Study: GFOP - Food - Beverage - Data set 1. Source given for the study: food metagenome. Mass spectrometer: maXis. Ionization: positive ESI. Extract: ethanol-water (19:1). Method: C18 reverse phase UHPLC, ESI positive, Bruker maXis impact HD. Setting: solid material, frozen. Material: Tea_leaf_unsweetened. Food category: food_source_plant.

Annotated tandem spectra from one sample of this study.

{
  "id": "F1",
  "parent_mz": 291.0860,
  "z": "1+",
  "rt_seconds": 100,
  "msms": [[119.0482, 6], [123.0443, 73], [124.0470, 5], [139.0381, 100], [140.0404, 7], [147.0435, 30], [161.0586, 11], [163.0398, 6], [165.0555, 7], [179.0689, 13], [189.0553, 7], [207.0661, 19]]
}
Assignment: Level 2: epicatechin | C15H14O6 | [M+H]+ | Oc1cc(O)c2c(c1)OC(c1ccc(O)c(O)c1)C(O)C2 The spectrum does not separate it from 3`,4,4`,5,7-Pentahydroxyflavan (Oc1cc(O)c2c(c1)OC(c1ccc(O)c(O)c1)CC2O).
Peak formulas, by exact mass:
- 207.0661 C11H11O4+
- 189.0553 C11H9O3+
- 165.0555 C9H9O3+
- 163.0398 C9H7O3+
- 147.0435 C9H7O2+
- 123.0443 C7H7O2+

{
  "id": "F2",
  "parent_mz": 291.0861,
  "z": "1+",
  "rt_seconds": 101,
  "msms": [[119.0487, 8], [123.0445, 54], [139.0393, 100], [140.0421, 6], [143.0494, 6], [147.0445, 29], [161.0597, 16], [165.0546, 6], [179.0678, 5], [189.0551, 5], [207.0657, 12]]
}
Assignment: Neutral formula C15H14O6 ([M+H]+); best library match epicatechin, SMILES Oc1cc(O)c2c(c1)OC(c1ccc(O)c(O)c1)C(O)C2. Alternative with the same formula: 3`,4,4`,5,7-Pentahydroxyflavan (Oc1cc(O)c2c(c1)OC(c1ccc(O)c(O)c1)CC2O).
Peak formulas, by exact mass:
- 207.0657 C11H11O4+
- 189.0551 C11H9O3+
- 165.0546 C9H9O3+
- 161.0597 C10H9O2+
- 147.0445 C9H7O2+
- 143.0494 C10H7O+
- 139.0393 C7H7O3+
- 123.0445 C7H7O2+
- 119.0487 C8H7O+

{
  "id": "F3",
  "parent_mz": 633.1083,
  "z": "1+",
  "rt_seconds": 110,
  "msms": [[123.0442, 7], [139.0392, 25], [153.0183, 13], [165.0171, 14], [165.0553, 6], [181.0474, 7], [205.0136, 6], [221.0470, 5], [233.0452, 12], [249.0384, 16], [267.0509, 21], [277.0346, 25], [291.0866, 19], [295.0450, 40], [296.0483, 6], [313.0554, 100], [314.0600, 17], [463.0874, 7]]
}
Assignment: Likely formula C28H24O17 ([M+H]+, ion C28H25O17+). (p = 0.96).
Structure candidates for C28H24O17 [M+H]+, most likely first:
- O=C(OC1Cc2c(O)cc3c(c2OC1c1cc(O)c(O)c(O)c1)C1(O)C(=O)OC(C(O)CO)C1(O)O3)c1cc(O)c(O)c(O)c1, p=37%
- O=C1OC(C(O)COc2c(O)cc(O)c3c2OC(c2cc(O)c(O)c(O)c2)C(OC(=O)c2cc(O)c(O)c(O)c2)C3)C(O)=C1O, p=3%
- not listed, p=60%
Peak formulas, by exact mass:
- 463.0874 C21H19O12+
- 313.0554 C13H13O9+
- 295.0450 C13H11O8+
- 291.0866 C15H15O6+
- 277.0346 C13H9O7+
- 267.0509 C12H11O7+
- 233.0452 C12H9O5+
- 165.0553 C9H9O3+
- 153.0183 C7H5O4+
- 139.0392 C7H7O3+
- 123.0442 C7H7O2+

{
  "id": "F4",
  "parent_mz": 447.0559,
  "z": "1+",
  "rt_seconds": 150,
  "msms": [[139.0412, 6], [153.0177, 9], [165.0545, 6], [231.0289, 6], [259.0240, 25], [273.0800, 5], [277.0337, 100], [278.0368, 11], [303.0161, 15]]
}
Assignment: The ion is C20H15O12+. (p = 0.91).
Peak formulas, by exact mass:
- 277.0337 C13H9O7+
- 259.0240 C13H7O6+
- 231.0289 C12H7O5+
- 165.0545 C9H9O3+
- 153.0177 C7H5O4+

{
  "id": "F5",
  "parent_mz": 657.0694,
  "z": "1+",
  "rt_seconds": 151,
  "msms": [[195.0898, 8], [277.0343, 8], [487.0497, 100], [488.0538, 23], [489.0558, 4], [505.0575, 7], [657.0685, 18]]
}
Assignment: Likely formula C27H22O18 ([M+Na]+, ion C27H22NaO18+). (p = 1.00).
Structure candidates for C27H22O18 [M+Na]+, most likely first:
- Corilagin, O=C(OC1OC2COC(=O)c3cc(O)c(O)c(O)c3-c3c(cc(O)c(O)c3O)C(=O)OC(C2O)C1O)c1cc(O)c(O)c(O)c1, p=11%
- O=C(OC(C(=O)CO)C1OC(=O)c2cc(O)c(O)c(O)c2-c2c(cc(O)c(O)c2O)C(=O)OCC1O)c1cc(O)c(O)c(O)c1, p=8%
- sanguiin h4, O=C(OC1OC(CO)C(O)C2OC(=O)c3cc(O)c(O)c(O)c3-c3c(cc(O)c(O)c3O)C(=O)OC12)c1cc(O)c(O)c(O)c1, p=6%
- Strictinin, O=C(OC1OC2COC(=O)c3cc(O)c(O)c(O)c3-c3c(cc(O)c(O)c3O)C(=O)OC2C(O)C1O)c1cc(O)c(O)c(O)c1, p=4%
- Phyllanemblinin B, O=C(OC1OC(CO)C2OC(=O)c3cc(O)c(O)c(O)c3-c3c(cc(O)c(O)c3O)C(=O)OC1C2O)c1cc(O)c(O)c(O)c1, p=4%
- not listed, p=67%
Peak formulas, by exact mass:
- 657.0685 C27H22NaO18+ (precursor)
- 277.0343 C13H9O7+

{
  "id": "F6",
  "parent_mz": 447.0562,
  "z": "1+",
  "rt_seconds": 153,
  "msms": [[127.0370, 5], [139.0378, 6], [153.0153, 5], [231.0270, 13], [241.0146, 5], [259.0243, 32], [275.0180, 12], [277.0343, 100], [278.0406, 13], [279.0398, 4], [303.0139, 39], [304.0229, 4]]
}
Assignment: The ion is C20H15O12+. (p = 0.99).
Peak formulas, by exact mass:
- 277.0343 C13H9O7+
- 275.0180 C13H7O7+
- 259.0243 C13H7O6+

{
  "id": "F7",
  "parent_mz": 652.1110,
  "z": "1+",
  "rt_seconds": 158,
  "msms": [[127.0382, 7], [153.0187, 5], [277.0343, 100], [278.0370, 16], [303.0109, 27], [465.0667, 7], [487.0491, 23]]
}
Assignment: Corilagin, O=C(OC1OC2COC(=O)c3cc(O)c(O)c(O)c3-c3c(cc(O)c(O)c3O)C(=O)OC(C2O)C1O)c1cc(O)c(O)c(O)c1 or a close isomer (C27H22O18, [M+NH4]+). (p = 0.96).
Structure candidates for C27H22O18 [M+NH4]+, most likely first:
- Corilagin, O=C(OC1OC2COC(=O)c3cc(O)c(O)c(O)c3-c3c(cc(O)c(O)c3O)C(=O)OC(C2O)C1O)c1cc(O)c(O)c(O)c1, p=17%
- Strictinin, O=C(OC1OC2COC(=O)c3cc(O)c(O)c(O)c3-c3c(cc(O)c(O)c3O)C(=O)OC2C(O)C1O)c1cc(O)c(O)c(O)c1, p=7%
- sanguiin h4, O=C(OC1OC(CO)C(O)C2OC(=O)c3cc(O)c(O)c(O)c3-c3c(cc(O)c(O)c3O)C(=O)OC12)c1cc(O)c(O)c(O)c1, p=5%
- Hippomannin A, O=CC(OC(=O)c1cc(O)c(O)c(O)c1)C(O)C1OC(=O)c2cc(O)c(O)c(O)c2-c2c(cc(O)c(O)c2O)C(=O)OCC1O, p=5%
- O=C(OC(C(=O)CO)C1OC(=O)c2cc(O)c(O)c(O)c2-c2c(cc(O)c(O)c2O)C(=O)OCC1O)c1cc(O)c(O)c(O)c1, p=4%
- not listed, p=62%
Peak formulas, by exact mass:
- 465.0667 C20H17O13+
- 277.0343 C13H9O7+
- 153.0187 C7H5O4+

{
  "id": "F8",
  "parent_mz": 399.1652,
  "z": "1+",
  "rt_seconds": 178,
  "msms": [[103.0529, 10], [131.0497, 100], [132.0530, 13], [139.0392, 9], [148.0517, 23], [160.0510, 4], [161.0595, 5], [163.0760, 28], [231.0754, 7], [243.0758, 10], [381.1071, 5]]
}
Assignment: Likely formula C19H26O9 ([M+H]+, ion C19H27O9+). (p = 0.92).
Peak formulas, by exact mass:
- 163.0760 C10H11O2+
- 161.0595 C10H9O2+
- 148.0517 C9H8O2+•
- 139.0392 C7H7O3+
- 131.0497 C9H7O+

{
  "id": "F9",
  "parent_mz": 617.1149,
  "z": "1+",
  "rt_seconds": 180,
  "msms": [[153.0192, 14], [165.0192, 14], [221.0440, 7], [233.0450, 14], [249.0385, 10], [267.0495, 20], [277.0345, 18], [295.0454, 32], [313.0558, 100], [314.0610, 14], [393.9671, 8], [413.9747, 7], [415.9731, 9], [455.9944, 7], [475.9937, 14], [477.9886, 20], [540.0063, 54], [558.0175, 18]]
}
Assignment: Likely formula C28H24O16 ([M+H]+, ion C28H25O16+). (p = 0.97).
Peak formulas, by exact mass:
- 313.0558 C13H13O9+
- 295.0454 C13H11O8+
- 277.0345 C13H9O7+
- 267.0495 C12H11O7+
- 233.0450 C12H9O5+
- 221.0440 C11H9O5+
- 165.0192 C8H5O4+
- 153.0192 C7H5O4+

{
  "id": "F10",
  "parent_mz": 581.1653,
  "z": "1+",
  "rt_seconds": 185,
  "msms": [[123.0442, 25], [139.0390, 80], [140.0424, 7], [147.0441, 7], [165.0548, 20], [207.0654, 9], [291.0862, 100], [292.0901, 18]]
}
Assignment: The ion is C30H29O12+. (p = 1.00).
Peak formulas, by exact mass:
- 291.0862 C15H15O6+
- 207.0654 C11H11O4+
- 165.0548 C9H9O3+
- 147.0441 C9H7O2+
- 139.0390 C7H7O3+
- 123.0442 C7H7O2+

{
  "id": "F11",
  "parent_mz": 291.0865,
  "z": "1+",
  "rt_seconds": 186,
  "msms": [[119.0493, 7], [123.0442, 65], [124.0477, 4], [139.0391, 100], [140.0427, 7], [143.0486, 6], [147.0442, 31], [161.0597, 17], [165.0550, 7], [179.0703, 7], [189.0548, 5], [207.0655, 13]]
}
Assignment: Putatively epicatechin (C15H14O6, [M+H]+): Oc1cc(O)c2c(c1)OC(c1ccc(O)c(O)c1)C(O)C2 The spectrum does not separate it from 3`,4,4`,5,7-Pentahydroxyflavan (Oc1cc(O)c2c(c1)OC(c1ccc(O)c(O)c1)CC2O).
Peak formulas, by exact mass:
- 207.0655 C11H11O4+
- 189.0548 C11H9O3+
- 179.0703 C10H11O3+
- 165.0550 C9H9O3+
- 161.0597 C10H9O2+
- 147.0442 C9H7O2+
- 143.0486 C10H7O+
- 139.0391 C7H7O3+
- 123.0442 C7H7O2+
- 119.0493 C8H7O+

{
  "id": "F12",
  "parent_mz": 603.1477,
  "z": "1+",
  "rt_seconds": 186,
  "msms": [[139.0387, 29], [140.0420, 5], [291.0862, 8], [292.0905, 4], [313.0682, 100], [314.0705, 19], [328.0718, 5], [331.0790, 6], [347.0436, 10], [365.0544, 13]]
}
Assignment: The ion is C30H28NaO12+. Likely class: Flavonoids. (p = 0.98).
Peak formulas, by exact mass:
- 331.0790 C15H16NaO7+
- 313.0682 C15H14NaO6+
- 291.0862 C15H15O6+
- 139.0387 C7H7O3+

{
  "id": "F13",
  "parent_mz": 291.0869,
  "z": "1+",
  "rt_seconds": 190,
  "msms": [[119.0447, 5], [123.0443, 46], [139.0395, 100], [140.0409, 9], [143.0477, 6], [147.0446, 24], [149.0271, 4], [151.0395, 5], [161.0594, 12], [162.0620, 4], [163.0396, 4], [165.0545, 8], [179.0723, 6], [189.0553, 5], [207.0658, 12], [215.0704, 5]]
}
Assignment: Neutral formula C15H14O6 ([M+H]+); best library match epicatechin, SMILES Oc1cc(O)c2c(c1)OC(c1ccc(O)c(O)c1)C(O)C2. Could also be 3`,4,4`,5,7-Pentahydroxyflavan (Oc1cc(O)c2c(c1)OC(c1ccc(O)c(O)c1)CC2O).
Peak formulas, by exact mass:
- 207.0658 C11H11O4+
- 189.0553 C11H9O3+
- 165.0545 C9H9O3+
- 163.0396 C9H7O3+
- 161.0594 C10H9O2+
- 151.0395 C8H7O3+
- 147.0446 C9H7O2+
- 139.0395 C7H7O3+
- 123.0443 C7H7O2+

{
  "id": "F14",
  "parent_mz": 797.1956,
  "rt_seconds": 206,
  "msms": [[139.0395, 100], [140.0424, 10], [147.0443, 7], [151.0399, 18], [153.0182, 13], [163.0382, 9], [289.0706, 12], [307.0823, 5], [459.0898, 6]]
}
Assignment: Not annotated.

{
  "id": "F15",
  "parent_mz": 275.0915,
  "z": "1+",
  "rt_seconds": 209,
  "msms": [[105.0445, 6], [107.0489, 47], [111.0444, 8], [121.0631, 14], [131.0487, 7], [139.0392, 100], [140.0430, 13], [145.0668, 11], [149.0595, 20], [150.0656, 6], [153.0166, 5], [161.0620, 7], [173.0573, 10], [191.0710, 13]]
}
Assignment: Level 2: Afzelechin | C15H14O5 | [M+H]+ | Oc1ccc(C2Oc3cc(O)cc(O)c3CC2O)cc1.
Peak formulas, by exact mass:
- 191.0710 C11H11O3+
- 149.0595 C9H9O2+
- 139.0392 C7H7O3+
- 111.0444 C6H7O2+
- 107.0489 C7H7O+ hydroxybenzyl

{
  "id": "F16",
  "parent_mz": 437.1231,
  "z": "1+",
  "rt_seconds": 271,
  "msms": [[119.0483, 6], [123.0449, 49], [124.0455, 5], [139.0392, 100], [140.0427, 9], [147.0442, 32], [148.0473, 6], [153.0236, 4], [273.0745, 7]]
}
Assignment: Likely formula C24H20O8 ([M+H]+, ion C24H21O8+). Likely class: Flavonoids. (p = 0.99).
Structure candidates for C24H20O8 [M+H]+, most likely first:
- O=C(C=Cc1ccc(O)cc1)OC1Cc2c(O)cc(O)cc2OC1c1ccc(O)c(O)c1 (in silico), p=20%
- not listed, p=80%
Peak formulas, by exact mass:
- 147.0442 C9H7O2+
- 139.0392 C7H7O3+
- 123.0449 C7H7O2+

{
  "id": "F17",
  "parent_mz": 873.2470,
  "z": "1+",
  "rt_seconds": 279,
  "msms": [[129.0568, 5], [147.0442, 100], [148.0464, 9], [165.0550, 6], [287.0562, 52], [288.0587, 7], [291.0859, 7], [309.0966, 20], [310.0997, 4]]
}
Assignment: [M+H]+ of camellikaempferoside A (C41H44O21); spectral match. CC1OC(OCC2OC(Oc3c(-c4ccc(O)cc4)oc4cc(O)cc(O)c4c3=O)C(OC(=O)C=Cc3ccc(O)cc3)C(OC3OCC(O)C(O)C3O)C2O)C(O)C(O)C1O Regioisomers cannot be ruled out by MS2.
Peak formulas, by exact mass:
- 309.0966 C15H17O7+
- 291.0859 C15H15O6+
- 287.0562 C15H11O6+
- 165.0550 C9H9O3+
- 147.0442 C9H7O2+

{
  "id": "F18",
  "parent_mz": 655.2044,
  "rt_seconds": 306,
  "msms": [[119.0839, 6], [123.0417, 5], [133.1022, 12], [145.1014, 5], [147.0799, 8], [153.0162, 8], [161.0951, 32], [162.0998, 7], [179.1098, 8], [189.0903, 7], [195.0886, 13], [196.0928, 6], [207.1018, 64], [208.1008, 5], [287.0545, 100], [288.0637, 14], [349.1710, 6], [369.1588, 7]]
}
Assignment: Unassigned.

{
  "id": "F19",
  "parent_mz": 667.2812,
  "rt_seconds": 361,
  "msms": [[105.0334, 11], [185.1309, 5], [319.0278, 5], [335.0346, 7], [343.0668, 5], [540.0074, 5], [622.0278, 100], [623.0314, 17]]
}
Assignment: No confident match or formula.

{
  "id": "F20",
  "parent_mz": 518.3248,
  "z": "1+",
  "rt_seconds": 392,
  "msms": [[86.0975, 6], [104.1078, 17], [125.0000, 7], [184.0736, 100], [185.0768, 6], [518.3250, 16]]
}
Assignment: lysophosphatidylcholine; LPC 18:3; C26H48NO7P; [M+H]+. The chain is known only by its carbons and double bonds.
Peak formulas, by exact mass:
- 518.3250 C26H49NO7P+ (precursor)
- 184.0736 C5H15NO4P+
- 125.0000 C2H6O4P+
- 104.1078 C5H14NO+
- 86.0975 C5H12N+

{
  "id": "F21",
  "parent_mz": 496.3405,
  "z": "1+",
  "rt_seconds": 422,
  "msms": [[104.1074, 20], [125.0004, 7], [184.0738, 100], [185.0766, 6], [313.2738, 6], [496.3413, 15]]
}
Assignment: [M+H]+ of LPC 16:0, C24H50NO7P (rule-based lipid annotation).
Peak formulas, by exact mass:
- 496.3413 C24H51NO7P+ (precursor)
- 313.2738 C19H37O3+
- 184.0738 C5H15NO4P+
- 125.0004 C2H6O4P+
- 104.1074 C5H14NO+

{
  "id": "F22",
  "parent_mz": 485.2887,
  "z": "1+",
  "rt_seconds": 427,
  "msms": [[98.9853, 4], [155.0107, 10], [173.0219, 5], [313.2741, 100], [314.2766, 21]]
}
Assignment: Lipid LPG 16:0 (C22H45O9P, [M+H]+), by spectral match.
Peak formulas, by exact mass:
- 313.2741 C19H37O3+
- 173.0219 C3H10O6P+
- 155.0107 C3H8O5P+

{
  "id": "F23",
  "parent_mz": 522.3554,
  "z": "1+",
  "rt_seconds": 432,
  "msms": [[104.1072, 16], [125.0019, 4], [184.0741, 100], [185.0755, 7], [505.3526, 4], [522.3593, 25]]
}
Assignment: Lipid: LPC 18:1 (C26H52NO7P, [M+H]+).
Peak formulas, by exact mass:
- 522.3593 C26H53NO7P+ (precursor)
- 184.0741 C5H15NO4P+
- 104.1072 C5H14NO+

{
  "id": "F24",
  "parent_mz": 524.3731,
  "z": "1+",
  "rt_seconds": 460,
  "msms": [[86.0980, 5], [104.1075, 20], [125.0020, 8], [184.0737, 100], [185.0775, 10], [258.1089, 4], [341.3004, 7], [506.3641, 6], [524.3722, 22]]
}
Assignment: Fragments are those of a lysophosphatidylcholine. Mass fits LPC 18:0, C26H54NO7P, as [M+H]+.
Peak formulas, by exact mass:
- 524.3722 C26H55NO7P+ (precursor)
- 184.0737 C5H15NO4P+
- 104.1075 C5H14NO+

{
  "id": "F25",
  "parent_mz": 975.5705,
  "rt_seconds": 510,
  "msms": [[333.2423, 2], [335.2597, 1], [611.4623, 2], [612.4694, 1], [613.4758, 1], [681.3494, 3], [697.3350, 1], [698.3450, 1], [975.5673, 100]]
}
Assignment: Unassigned.

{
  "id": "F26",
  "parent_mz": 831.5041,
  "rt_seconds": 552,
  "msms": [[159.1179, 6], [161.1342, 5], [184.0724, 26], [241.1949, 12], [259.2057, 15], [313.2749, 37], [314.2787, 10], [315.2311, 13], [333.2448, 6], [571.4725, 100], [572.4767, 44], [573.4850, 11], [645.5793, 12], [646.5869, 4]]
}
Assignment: Not annotated.

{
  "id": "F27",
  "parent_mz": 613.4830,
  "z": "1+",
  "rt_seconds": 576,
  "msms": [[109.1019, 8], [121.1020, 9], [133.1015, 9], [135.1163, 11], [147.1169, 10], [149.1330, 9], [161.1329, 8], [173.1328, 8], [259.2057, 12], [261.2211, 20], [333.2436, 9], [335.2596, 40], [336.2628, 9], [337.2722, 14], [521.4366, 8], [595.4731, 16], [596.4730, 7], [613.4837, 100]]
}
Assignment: Likely formula C39H64O5 ([M+H]+, ion C39H65O5+). Likely class: Glycerolipids. (p = 0.95).
Peak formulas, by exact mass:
- 613.4837 C39H65O5+ (precursor)
- 595.4731 C39H63O4+
- 521.4366 C36H57O2+
- 335.2596 C21H35O3+
- 333.2436 C21H33O3+
- 261.2211 C18H29O+
- 259.2057 C18H27O+
- 173.1328 C13H17+
- 161.1329 C12H17+
- 149.1330 C11H17+
- 147.1169 C11H15+
- 135.1163 C10H15+
- 133.1015 C10H13+
- 121.1020 C9H13+
- 109.1019 C8H13+

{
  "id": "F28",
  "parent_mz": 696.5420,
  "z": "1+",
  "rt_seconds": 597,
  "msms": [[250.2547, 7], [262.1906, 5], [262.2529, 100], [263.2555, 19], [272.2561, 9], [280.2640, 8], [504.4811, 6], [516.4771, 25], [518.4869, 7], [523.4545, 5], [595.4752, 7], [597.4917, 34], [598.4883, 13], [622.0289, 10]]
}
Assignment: Likely formula C40H73NO8 ([M+H]+, ion C40H74NO8+). (p = 0.94).
Peak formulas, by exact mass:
- 595.4752 C39H63O4+
- 516.4771 C34H62NO2+
- 280.2640 C18H34NO+
- 262.2529 C18H32N+

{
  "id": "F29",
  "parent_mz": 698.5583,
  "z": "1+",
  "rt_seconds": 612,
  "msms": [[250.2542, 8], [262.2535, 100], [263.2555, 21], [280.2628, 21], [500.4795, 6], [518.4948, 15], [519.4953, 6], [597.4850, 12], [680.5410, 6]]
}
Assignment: Likely formula C40H75NO8 ([M+H]+, ion C40H76NO8+). Likely class: Sphingolipids. (p = 0.98).
Peak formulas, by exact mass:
- 518.4948 C34H64NO2+
- 280.2628 C18H34NO+
- 262.2535 C18H32N+
- 250.2542 C17H32N+

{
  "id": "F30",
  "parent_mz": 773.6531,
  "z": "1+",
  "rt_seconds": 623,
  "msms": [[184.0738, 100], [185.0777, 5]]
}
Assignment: Lipid: SM 39:1;O2 (C44H89N2O6P, [M+H]+).
Peak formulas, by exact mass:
- 184.0738 C5H15NO4P+

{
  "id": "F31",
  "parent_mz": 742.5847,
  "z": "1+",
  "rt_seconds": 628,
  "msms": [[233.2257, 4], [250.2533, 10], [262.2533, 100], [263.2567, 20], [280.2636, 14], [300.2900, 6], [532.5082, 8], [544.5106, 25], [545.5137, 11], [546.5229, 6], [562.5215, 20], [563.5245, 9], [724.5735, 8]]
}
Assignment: Likely formula C42H79NO9 ([M+H]+, ion C42H80NO9+). Likely class: Sphingolipids. (p = 1.00).
Peak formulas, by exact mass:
- 724.5735 C42H78NO8+
- 562.5215 C36H68NO3+
- 544.5106 C36H66NO2+
- 532.5082 C35H66NO2+
- 300.2900 C18H38NO2+
- 280.2636 C18H34NO+
- 262.2533 C18H32N+
- 250.2533 C17H32N+
